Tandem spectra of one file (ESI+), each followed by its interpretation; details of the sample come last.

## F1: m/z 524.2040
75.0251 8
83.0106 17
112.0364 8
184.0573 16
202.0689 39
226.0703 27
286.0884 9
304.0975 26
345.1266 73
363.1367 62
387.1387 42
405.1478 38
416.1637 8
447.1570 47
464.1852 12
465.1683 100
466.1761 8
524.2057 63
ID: C18H35N3NaO13+; most likely C18H35N3O13 as [M+Na]+. No structure assigned. Likely class: Organooxygen compounds. Another ion of the same compound would help confirm this. (p = 0.92). It comes off at 55 s.
Assigned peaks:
524.2057: C18H35N3NaO13+ precursor
465.1683: C16H30N2NaO12+
464.1852: C16H31N3NaO11+
447.1570: C16H28N2NaO11+
416.1637: C15H27N3NaO9+
405.1478: C14H26N2NaO10+
387.1387: C16H23N2O9+
363.1367: C12H24N2NaO9+
345.1266: C12H22N2NaO8+
304.0975: C7H18N3O10+
286.0884: C7H16N3O9+
226.0703: C10H12NO5+
202.0689: C6H13NNaO5+
184.0573: C6H11NNaO4+
112.0364: C3H7NNaO2+
83.0106: C2H4NaO2+

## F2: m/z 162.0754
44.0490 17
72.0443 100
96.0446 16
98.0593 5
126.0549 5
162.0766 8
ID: Composition C6H12NO4+; not identified further. Possibly formed in the source. (p = 0.98). It comes off at 57 s.
Assigned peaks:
162.0766: C6H12NO4+ precursor
126.0549: C6H8NO2+
98.0593: C5H8NO+
96.0446: C5H6NO+
72.0443: C3H6NO+
44.0490: C2H6N+

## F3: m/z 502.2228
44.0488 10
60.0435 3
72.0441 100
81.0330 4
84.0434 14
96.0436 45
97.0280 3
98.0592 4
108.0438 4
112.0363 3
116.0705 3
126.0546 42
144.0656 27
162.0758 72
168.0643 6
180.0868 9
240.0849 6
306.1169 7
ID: C18H36N3O13+; most likely C18H35N3O13 as [M+H]+. No structure assigned. Likely class: Organooxygen compounds. (p = 0.98). It comes off at 58 s.
Candidates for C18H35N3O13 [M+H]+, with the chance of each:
Glucosaminide, NC1C(OC2C(CO)OC(OC3C(CO)OC(O)C(N)C3O)C(N)C2O)OC(CO)C(O)C1O, p=0.11
Chitintriose, NC(C=O)C(O)C(OC1OC(CO)C(OC2OC(CO)C(O)C(O)C2N)C(O)C1N)C(O)CO, p=0.07
other, p=0.82
Assigned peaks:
180.0868: C6H14NO5+
162.0758: C6H12NO4+
144.0656: C6H10NO3+
126.0546: C6H8NO2+
96.0436: C5H6NO+
84.0434: C4H6NO+
81.0330: C5H5O+
72.0441: C3H6NO+
44.0488: C2H6N+

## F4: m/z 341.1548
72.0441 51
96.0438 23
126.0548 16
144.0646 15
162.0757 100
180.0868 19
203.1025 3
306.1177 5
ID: Composition C12H25N2O9+; not identified further. Likely class: Organooxygen compounds. (p = 1.00). It comes off at 59 s.
Assigned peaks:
306.1177: C12H20NO8+
180.0868: C6H14NO5+
162.0757: C6H12NO4+
144.0646: C6H10NO3+
126.0548: C6H8NO2+
96.0438: C5H6NO+
72.0441: C3H6NO+

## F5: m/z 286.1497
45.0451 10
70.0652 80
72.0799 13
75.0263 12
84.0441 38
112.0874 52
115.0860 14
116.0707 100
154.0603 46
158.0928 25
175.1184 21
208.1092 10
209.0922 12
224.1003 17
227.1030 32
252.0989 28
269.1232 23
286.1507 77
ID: C11H20N5O4+; most likely C11H19N5O4 as [M+H]+. No structure assigned. Likely class: Carboxylic acids and derivatives. (p = 0.89). It comes off at 67 s.
Candidates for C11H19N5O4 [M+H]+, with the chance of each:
NC(N)=NCCCC(NC(=O)C1CCC(=O)N1)C(=O)O, p=0.16
other, p=0.84
Assigned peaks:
286.1507: C11H20N5O4+ precursor
227.1030: C10H15N2O4+
209.0922: C10H13N2O3+
175.1184: C6H15N4O2+
158.0928: C6H12N3O2+
154.0603: C6H8N3O2+
116.0707: C5H10NO2+
115.0860: C5H11N2O+
112.0874: C5H10N3+
84.0441: C4H6NO+
72.0799: C4H10N+
70.0652: C4H8N+

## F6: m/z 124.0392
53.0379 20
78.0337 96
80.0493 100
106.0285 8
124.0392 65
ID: Putatively nicotinic acid (C6H5NO2, [M+H]+): O=C(O)c1cccnc1. It comes off at 68 s.
Assigned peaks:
124.0392: C6H6NO2+ precursor
106.0285: C6H4NO+
80.0493: C5H6N+
78.0337: C5H4N+
53.0379: C4H5+

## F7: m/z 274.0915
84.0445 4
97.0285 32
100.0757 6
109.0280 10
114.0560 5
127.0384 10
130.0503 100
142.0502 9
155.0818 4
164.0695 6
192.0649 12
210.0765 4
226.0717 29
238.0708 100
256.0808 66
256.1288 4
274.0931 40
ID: Composition C11H16NO7+; not identified further. Likely class: Carboxylic acids and derivatives. (p = 0.99). It comes off at 69 s.
Candidates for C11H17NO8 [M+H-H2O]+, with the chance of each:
N-Fructosyl pyroglutamate, O=C(O)C1CCC(=O)N1CC1(O)OC(CO)C(O)C1O, p=0.12
O=C(O)C1CCC(=O)N1CC1(O)OCC(O)C(O)C1O, p=0.07
O=C(CN1C(=O)CCC1C(=O)O)C(O)C(O)C(O)CO, p=0.04
other, p=0.77
Assigned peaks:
274.0931: C11H16NO7+ precursor
256.0808: C11H14NO6+
238.0708: C11H12NO5+
226.0717: C10H12NO5+
192.0649: C10H10NO3+
164.0695: C9H10NO2+
142.0502: C6H8NO3+
130.0503: C5H8NO3+
127.0384: C6H7O3+
109.0280: C6H5O2+
100.0757: C5H10NO+
97.0285: C5H5O2+

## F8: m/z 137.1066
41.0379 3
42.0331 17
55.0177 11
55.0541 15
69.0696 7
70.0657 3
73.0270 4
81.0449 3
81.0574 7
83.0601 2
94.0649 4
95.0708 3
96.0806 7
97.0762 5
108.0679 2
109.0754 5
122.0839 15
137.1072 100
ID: Composition C8H13N2+; not identified further. (p = 1.00). It comes off at 74 s.
Assigned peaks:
137.1072: C8H13N2+ precursor
122.0839: C7H10N2+•
109.0754: C6H9N2+
108.0679: C6H8N2+•
97.0762: C5H9N2+
96.0806: C6H10N+
94.0649: C6H8N+
83.0601: C4H7N2+
81.0449: C4H5N2+
70.0657: C4H8N+
69.0696: C5H9+
55.0541: C4H7+
42.0331: C2H4N+
41.0379: C3H5+

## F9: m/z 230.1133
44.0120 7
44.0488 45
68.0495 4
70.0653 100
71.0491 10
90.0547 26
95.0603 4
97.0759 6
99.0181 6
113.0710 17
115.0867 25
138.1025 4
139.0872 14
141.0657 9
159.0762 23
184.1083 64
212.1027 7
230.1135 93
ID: Composition C9H16N3O4+; not identified further. Likely class: Carboxylic acids and derivatives. (p = 0.99). It comes off at 75 s.
Assigned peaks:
230.1135: C9H16N3O4+ precursor
212.1027: C9H14N3O3+
184.1083: C8H14N3O2+
159.0762: C6H11N2O3+
141.0657: C6H9N2O2+
139.0872: C7H11N2O+
115.0867: C5H11N2O+
113.0710: C5H9N2O+
99.0181: C3H3N2O2+
97.0759: C5H9N2+
95.0603: C5H7N2+
90.0547: C3H8NO2+
71.0491: C4H7O+
70.0653: C4H8N+
44.0488: C2H6N+

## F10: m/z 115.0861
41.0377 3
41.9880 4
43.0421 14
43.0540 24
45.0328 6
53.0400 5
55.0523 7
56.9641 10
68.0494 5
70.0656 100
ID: Composition C5H11N2O+; not identified further. Likely class: Carboxylic acids and derivatives. (p = 1.00). It comes off at 82 s.
Candidates, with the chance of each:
Ornithine, NCCCC(N)C(=O)O as [M+H-H2O]+, p=0.30
prolinamide, NC(=O)C1CCCN1 as [M+H]+, p=0.10
3-aminopiperidin-2-one, NC1CCCNC1=O as [M+H]+, p=0.04
2-aminopent-2-enamide, CCC=C(N)C(N)=O as [M+H]+, p=0.04
other, p=0.52
Assigned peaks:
70.0656: C4H8N+
68.0494: C4H6N+
45.0328: C2H5O+
43.0540: C3H7+

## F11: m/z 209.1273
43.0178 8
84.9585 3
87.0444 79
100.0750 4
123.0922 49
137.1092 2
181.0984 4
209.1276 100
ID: Composition C11H17N2O2+; not identified further. (p = 0.99). It comes off at 84 s.
Candidates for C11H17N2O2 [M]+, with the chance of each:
CC(=O)OCC[n+]1ccc(N(C)C)cc1 (in silico), p=0.13
CN(C)c1cc[n+](CCCC(=O)O)cc1 (in silico), p=0.03
other, p=0.84
Assigned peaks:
209.1276: C11H17N2O2+ precursor
123.0922: C7H11N2+
100.0750: C5H10NO+
87.0444: C4H7O2+
43.0178: C2H3O+

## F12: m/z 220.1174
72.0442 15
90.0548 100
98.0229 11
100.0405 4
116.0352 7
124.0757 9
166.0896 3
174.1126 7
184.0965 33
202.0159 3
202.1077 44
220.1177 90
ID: C9H17NO5, seen as [M+H]+. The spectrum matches pantothenic acid, CC(C)(CO)C(O)C(=O)NCCC(=O)O (MSI level 2). It comes off at 86 s.
Assigned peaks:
220.1177: C9H18NO5+ precursor
202.1077: C9H16NO4+
184.0965: C9H14NO3+
174.1126: C8H16NO3+
124.0757: C7H10NO+
98.0229: C4H4NO2+
90.0548: C3H8NO2+
72.0442: C3H6NO+

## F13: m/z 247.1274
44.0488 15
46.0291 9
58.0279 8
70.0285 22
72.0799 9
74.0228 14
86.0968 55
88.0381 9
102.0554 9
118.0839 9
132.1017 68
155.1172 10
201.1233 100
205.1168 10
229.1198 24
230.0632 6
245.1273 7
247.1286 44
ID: C10H19N2O5+; most likely C10H18N2O5 as [M+H]+. No structure assigned. (p = 0.95). It comes off at 99 s.
Candidates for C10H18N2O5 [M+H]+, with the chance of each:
beta-Aspartylleucine, CC(C)CC(NC(=O)CC(N)C(=O)O)C(=O)O, p=0.43
Asp-Ile, CCC(C)C(NC(=O)C(N)CC(=O)O)C(=O)O, p=0.03
other, p=0.54
Assigned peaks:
247.1286: C10H19N2O5+ precursor
201.1233: C9H17N2O3+
155.1172: C8H15N2O+
132.1017: C6H14NO2+
102.0554: C4H8NO2+
86.0968: C5H12N+
74.0228: C2H4NO2+
72.0799: C4H10N+
70.0285: C3H4NO+
58.0279: C2H4NO+
46.0291: CH4NO+
44.0488: C2H6N+

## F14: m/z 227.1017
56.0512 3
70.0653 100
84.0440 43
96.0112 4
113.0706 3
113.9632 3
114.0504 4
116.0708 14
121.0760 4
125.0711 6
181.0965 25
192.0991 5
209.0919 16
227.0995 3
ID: Neutral formula C10H14N2O4 ([M+H]+); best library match PyroGlu-Pro, SMILES C(=O)(C1CCC(=O)N1)N1CCCC1C(=O)O. Stereochemistry is not determined. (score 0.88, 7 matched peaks). It comes off at 100 s.
Assigned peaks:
209.0919: C10H13N2O3+
181.0965: C9H13N2O2+
125.0711: C6H9N2O+
116.0708: C5H10NO2+
84.0440: C4H6NO+
70.0653: C4H8N+ pyrrolinium (proline/pyrrolidine immonium)

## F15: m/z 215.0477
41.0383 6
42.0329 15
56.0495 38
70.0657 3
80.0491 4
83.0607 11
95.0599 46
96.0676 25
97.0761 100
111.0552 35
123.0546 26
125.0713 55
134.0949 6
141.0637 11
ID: Best ion formula, uncertain: C8H11N2O3S+. (p = 0.54). It comes off at 117 s.
Assigned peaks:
125.0713: C6H9N2O+
123.0546: C6H7N2O+
111.0552: C5H7N2O+
97.0761: C5H9N2+
95.0599: C5H7N2+
83.0607: C4H7N2+
56.0495: C3H6N+
42.0329: C2H4N+
41.0383: C3H5+

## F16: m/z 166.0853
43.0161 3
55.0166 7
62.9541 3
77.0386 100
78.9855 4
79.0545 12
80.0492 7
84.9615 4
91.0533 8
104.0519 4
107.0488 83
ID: Composition C9H12NO2+; not identified further. (p = 1.00). It comes off at 122 s.
Assigned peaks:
107.0488: C7H7O+
91.0533: C7H7+
80.0492: C5H6N+
79.0545: C6H7+
77.0386: C6H5+

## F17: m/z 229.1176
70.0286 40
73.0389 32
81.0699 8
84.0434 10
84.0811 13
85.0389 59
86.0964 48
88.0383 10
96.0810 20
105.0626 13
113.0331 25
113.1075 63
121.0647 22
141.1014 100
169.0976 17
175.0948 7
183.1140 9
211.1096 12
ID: C10H17N2O4+; most likely C10H16N2O4 as [M+H]+. No structure assigned. (p = 0.95). It comes off at 124 s.
Candidates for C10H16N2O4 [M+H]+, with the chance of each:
2-(5-butan-2-yl-3,6-dioxopiperazin-2-yl)acetic acid, CCC(C)C1NC(=O)C(CC(=O)O)NC1=O (in silico), p=0.10
CC(C)CC1NC(=O)C(CC(=O)O)NC1=O, p=0.09
other, p=0.81
Assigned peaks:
169.0976: C8H13N2O2+
141.1014: C7H13N2O+
121.0647: C8H9O+
113.1075: C6H13N2+
96.0810: C6H10N+
88.0383: C3H6NO2+
86.0964: C5H12N+
85.0389: C3H5N2O+
84.0811: C5H10N+
84.0434: C4H6NO+
81.0699: C6H9+
73.0389: C2H5N2O+
70.0286: C3H4NO+

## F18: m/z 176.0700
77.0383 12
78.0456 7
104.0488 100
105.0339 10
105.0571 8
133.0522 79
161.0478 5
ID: C10H10NO2+; most likely C10H9NO2 as [M+H]+. No structure assigned. (p = 0.99). It comes off at 135 s.
Assigned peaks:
133.0522: C8H7NO+•
105.0339: C7H5O+
104.0488: C7H6N+
77.0383: C6H5+

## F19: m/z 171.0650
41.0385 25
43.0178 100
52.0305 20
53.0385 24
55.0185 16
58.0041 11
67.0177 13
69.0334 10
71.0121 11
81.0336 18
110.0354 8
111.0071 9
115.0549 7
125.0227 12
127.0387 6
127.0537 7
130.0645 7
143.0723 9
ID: C8H11O4+; most likely C8H10O4 as [M+H]+. No structure assigned. (p = 0.96). It comes off at 149 s.
Candidates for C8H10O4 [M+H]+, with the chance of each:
2,3-dimethoxy-6-methylpyran-4-one, COc1oc(C)cc(=O)c1OC, p=0.23
COc1c(CO)oc(C)cc1=O (in silico), p=0.04
other, p=0.73
Assigned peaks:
127.0387: C6H7O3+
125.0227: C6H5O3+
111.0071: C5H3O3+
81.0336: C5H5O+
71.0121: C3H3O2+
69.0334: C4H5O+
67.0177: C4H3O+
55.0185: C3H3O+
53.0385: C4H5+
43.0178: C2H3O+
41.0385: C3H5+

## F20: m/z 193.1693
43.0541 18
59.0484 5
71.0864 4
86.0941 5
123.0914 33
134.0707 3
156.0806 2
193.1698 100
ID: Composition C12H21N2+; not identified further. (p = 0.99). It comes off at 149 s.
Assigned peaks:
193.1698: C12H21N2+ precursor
123.0914: C7H11N2+
71.0864: C5H11+
43.0541: C3H7+

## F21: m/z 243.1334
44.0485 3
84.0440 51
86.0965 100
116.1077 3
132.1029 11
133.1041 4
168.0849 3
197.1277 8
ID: Composition C11H19N2O4+; not identified further. Likely class: Carboxylic acids and derivatives. (p = 1.00). It comes off at 152 s.
Assigned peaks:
197.1277: C10H17N2O2+
86.0965: C5H12N+
84.0440: C4H6NO+

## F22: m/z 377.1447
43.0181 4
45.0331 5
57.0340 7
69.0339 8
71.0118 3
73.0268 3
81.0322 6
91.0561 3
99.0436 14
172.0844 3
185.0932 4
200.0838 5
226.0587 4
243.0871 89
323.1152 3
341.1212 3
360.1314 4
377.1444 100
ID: Tentative: Riboflavin (C17H20N4O6, [M+H]+), c1(C)cc2nc3c(O)nc(=O)nc-3n(CC(O)C(O)C(O)CO)c2cc1C, or a close isomer. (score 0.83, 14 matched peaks). It comes off at 156 s.
Assigned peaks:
377.1444: C17H21N4O6+ precursor
99.0436: C5H7O2+
71.0118: C3H3O2+
69.0339: C4H5O+
57.0340: C3H5O+

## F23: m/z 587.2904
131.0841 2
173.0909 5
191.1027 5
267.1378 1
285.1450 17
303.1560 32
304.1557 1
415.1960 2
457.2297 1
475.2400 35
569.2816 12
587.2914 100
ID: C26H43N4O11+; most likely C26H42N4O11 as [M+H]+. No structure assigned. Likely class: Carboxylic acids and derivatives. (p = 0.95). It comes off at 179 s.
Candidates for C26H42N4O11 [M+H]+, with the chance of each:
CC(=O)NC(CCCN(O)C(=O)C=C(C)CCOC(=O)C(CCCN(O)C(=O)C=C(C)CCO)NC(C)=O)C(=O)O (in silico), p=0.21
other, p=0.79
Assigned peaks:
587.2914: C26H43N4O11+ precursor
569.2816: C26H41N4O10+
475.2400: C20H35N4O9+
415.1960: C20H31O9+
285.1450: C13H21N2O5+
191.1027: C7H15N2O4+

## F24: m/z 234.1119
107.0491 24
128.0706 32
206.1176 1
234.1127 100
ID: Composition C13H16NO3+; not identified further. (p = 0.99). It comes off at 189 s.
Assigned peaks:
234.1127: C13H16NO3+ precursor
206.1176: C12H16NO2+
128.0706: C6H10NO2+
107.0491: C7H7O+

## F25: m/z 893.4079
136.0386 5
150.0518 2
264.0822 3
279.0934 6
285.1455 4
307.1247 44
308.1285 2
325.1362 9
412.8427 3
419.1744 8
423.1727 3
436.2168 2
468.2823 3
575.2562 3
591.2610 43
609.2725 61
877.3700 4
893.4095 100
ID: C39H62N6NaO16+; most likely C39H62N6O16 as [M+Na]+. No structure assigned. (p = 0.90). It comes off at 210 s.
Candidates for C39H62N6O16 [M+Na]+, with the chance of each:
CC(=O)NC(CCCN(O)C(=O)C=C(C)CCOC(=O)C(CCCN(O)C(=O)C=C(C)CCOC(=O)C(CCCN(O)C(=O)C=C(C)CCO)NC(C)=O)NC(C)=O)C(=O)O (in silico), p=0.22
other, p=0.78
Assigned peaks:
893.4095: C39H62N6NaO16+ precursor
307.1247: C10H19N4O7+
279.0934: C8H15N4O7+
264.0822: C8H14N3O7+
136.0386: C7H6NO2+

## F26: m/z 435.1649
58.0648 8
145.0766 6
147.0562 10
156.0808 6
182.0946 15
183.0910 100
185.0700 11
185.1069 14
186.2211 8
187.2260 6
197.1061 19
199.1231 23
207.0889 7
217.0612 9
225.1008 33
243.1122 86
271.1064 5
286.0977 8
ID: Level 2: Tryptoquivaline Q | C23H22N4O5 | [M+H]+ | CC1(C)NC2N(C1=O)c1ccccc1C2(O)CC(C(=O)O)n1cnc2ccccc2c1=O. (Diazanaphthalenes). It comes off at 248 s.
Assigned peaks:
286.0977: C18H12N3O+
243.1122: C14H15N2O2+
217.0612: C11H9N2O3+
199.1231: C13H15N2+
185.1069: C12H13N2+
185.0700: C11H9N2O+
183.0910: C12H11N2+
182.0946: C10H14O3+•
156.0808: C11H10N+
147.0562: C8H7N2O+
145.0766: C9H9N2+
58.0648: C3H8N+

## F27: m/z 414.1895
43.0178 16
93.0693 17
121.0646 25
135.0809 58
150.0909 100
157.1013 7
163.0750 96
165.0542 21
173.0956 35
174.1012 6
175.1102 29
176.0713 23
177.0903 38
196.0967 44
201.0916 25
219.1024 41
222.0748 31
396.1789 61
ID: C23H28NO6+; most likely C23H27NO6 as [M+H]+. No structure assigned. (p = 0.94). It comes off at 271 s.
Assigned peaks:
219.1024: C13H15O3+
201.0916: C13H13O2+
196.0967: C10H14NO3+
177.0903: C11H13O2+
176.0713: C10H10NO2+
173.0956: C12H13O+
165.0542: C9H9O3+
163.0750: C10H11O2+
157.1013: C12H13+
150.0909: C9H12NO+
135.0809: C9H11O+
121.0646: C8H9O+
93.0693: C7H9+
43.0178: C2H3O+

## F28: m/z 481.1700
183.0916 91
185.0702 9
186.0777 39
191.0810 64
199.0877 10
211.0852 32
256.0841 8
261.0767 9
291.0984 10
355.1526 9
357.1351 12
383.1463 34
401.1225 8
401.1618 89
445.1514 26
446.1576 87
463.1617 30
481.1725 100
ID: C24H25N4O7+; most likely C24H24N4O7 as [M+H]+. No structure assigned. (p = 0.91). It comes off at 272 s.
Candidates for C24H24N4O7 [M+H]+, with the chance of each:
CC(O)c1nc2ccccc2c(=O)n1C(CC1(O)c2ccccc2N2C(=O)C(C)N(O)C21)C(=O)O (in silico), p=0.10
other, p=0.90
Assigned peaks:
481.1725: C24H25N4O7+ precursor
463.1617: C24H23N4O6+
446.1576: C24H22N4O5+•
445.1514: C24H21N4O5+
401.1618: C23H21N4O3+
383.1463: C20H21N3O5+•
357.1351: C21H17N4O2+
261.0767: C15H9N4O+
191.0810: C10H11N2O2+
186.0777: C11H10N2O+•
185.0702: C11H9N2O+
183.0916: C12H11N2+

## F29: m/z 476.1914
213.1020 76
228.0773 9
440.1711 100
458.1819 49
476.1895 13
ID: C25H26N5O5+; most likely C25H25N5O5 as [M+H]+. No structure assigned. (p = 0.96). It comes off at 272 s.
Candidates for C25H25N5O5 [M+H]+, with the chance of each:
CC1(C)NC2N(C1=O)c1ccccc1C2(O)CC1C(=O)NC(C)(O)c2nc3ccccc3c(=O)n21 (in silico), p=0.19
other, p=0.81
Assigned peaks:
476.1895: C25H26N5O5+ precursor
458.1819: C25H24N5O4+
440.1711: C25H22N5O3+
228.0773: C12H10N3O2+
213.1020: C13H13N2O+

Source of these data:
Source: Penicillium atrosanguineum
Instrument: 6545 Q-TOF LC/MS
Preparation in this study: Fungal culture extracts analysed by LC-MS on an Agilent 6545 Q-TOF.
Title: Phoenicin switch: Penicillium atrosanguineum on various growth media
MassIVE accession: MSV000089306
